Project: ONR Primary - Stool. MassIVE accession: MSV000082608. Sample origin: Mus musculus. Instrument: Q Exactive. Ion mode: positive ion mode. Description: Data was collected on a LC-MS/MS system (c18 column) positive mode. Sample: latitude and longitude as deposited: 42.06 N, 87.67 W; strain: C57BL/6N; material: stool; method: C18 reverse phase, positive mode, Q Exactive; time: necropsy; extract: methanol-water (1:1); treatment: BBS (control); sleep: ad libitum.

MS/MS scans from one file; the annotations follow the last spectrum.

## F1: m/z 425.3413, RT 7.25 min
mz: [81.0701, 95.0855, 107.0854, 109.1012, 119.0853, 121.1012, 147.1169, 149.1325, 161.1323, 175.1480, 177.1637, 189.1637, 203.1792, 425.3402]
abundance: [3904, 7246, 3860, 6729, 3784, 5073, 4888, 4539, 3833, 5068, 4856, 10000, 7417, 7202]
ion: ["C6H9+", "C7H11+", "C8H11+", "C8H13+", "C9H11+", "C9H13+", "C11H15+", "C11H17+", "C12H17+", "C13H19+", "C13H21+", "C14H21+", "C15H23+", "C29H45O2+ precursor"]
## F2: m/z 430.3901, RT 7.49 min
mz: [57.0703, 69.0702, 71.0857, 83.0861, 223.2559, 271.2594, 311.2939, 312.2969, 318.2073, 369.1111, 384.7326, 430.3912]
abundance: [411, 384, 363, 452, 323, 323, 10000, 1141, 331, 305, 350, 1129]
ion: ["C4H9+", null, null, "C6H11+", null, null, "C20H39O2+", null, null, null, null, "C25H52NO4+ precursor"]
## F3: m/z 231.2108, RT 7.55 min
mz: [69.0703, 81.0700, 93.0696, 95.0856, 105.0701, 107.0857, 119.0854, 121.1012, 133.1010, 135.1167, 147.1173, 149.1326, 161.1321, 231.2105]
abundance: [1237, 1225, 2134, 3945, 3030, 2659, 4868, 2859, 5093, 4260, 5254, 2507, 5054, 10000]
ion: ["C5H9+", "C6H9+", "C7H9+", "C7H11+", "C8H9+", "C8H11+", "C9H11+", "C9H13+", "C10H13+ loss of C7H14", "C10H15+ loss of C7H12", "C11H15+ loss of C6H12", "C11H17+ loss of C6H10", "C12H17+ loss of C5H10", "C17H27+ precursor"]
## F4: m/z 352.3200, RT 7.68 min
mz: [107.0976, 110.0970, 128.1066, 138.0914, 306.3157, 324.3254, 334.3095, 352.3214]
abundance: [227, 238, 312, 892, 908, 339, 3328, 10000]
ion: [null, "C7H12N+", "C7H14NO+", "C8H12NO+", "C21H40N+ loss of CH2O2", "C21H42NO+ loss of CO", "C22H40NO+ loss of H2O", "C22H42NO2+ precursor"]
## F5: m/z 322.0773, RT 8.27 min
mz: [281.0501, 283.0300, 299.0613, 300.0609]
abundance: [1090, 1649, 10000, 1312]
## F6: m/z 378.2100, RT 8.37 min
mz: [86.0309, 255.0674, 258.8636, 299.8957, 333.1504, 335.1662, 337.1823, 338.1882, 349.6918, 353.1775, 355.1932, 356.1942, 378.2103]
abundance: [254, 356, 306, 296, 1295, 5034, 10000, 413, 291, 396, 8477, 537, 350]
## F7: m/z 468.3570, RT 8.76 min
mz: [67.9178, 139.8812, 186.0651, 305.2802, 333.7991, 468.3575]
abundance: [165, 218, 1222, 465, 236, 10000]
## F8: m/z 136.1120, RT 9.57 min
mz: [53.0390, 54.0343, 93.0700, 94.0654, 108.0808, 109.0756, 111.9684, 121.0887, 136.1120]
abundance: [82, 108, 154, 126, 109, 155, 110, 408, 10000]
ion: ["C4H5+ loss of C5H9N", "C3H4N+ loss of C6H10", "C7H9+ loss of C2H5N", "C6H8N+ loss of C3H6", "C7H10N+ loss of C2H4", null, null, "C8H11N+•", "C9H14N+ precursor"]
## F9: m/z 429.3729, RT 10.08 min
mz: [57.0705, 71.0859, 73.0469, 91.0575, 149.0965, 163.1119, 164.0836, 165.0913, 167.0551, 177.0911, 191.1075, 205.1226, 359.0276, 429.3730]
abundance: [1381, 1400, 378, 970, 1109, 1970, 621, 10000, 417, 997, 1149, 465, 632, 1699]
ion: ["C4H9+", "C5H11+", null, null, "C10H13O+", "C11H15O+", null, "C10H13O2+", null, "C11H13O2+", "C12H15O2+", "C13H17O2+", null, "C29H49O2+ precursor"]

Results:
F1 (425.3413): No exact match. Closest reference: 3-Hydroxy-11-ursen-28,13-olide, CC1CCC23CCC4(C)C5(C)CCC6C(C)(C)C(O)CCC6(C)C5C=CC4(OC2=O)C3C1C ([M+H]+ 455.3520), shifted by -30.0106 (-CH2O). That gives C29H44O2 ([M+H]+). The formula is firmer than the structure.
F2 (430.3901): Ion formula C25H52NO4+; adduct and structure open.
Possible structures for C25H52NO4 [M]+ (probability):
- bis(2-hydroxyethyl)-methyl-(2-octadecanoyloxyethyl)azanium, CCCCCCCCCCCCCCCCCC(=O)OCC[N+](C)(CCO)CCO, p=0.36
- none of these, p=0.64
F3 (231.2108): Ion formula C17H27+; adduct and structure open.
F4 (352.3200): Ion C22H42NO2+, likely [M+H]+ of C22H41NO2; structure open.
F5 (322.0773): No confident match or formula.
F6 (378.2100): Not annotated.
F7 (468.3570): Not annotated.
F8 (136.1120): Ion formula C9H14N+; adduct and structure open. (p = 1.00)
F9 (429.3729): Ion formula C29H49O2+; adduct and structure open.
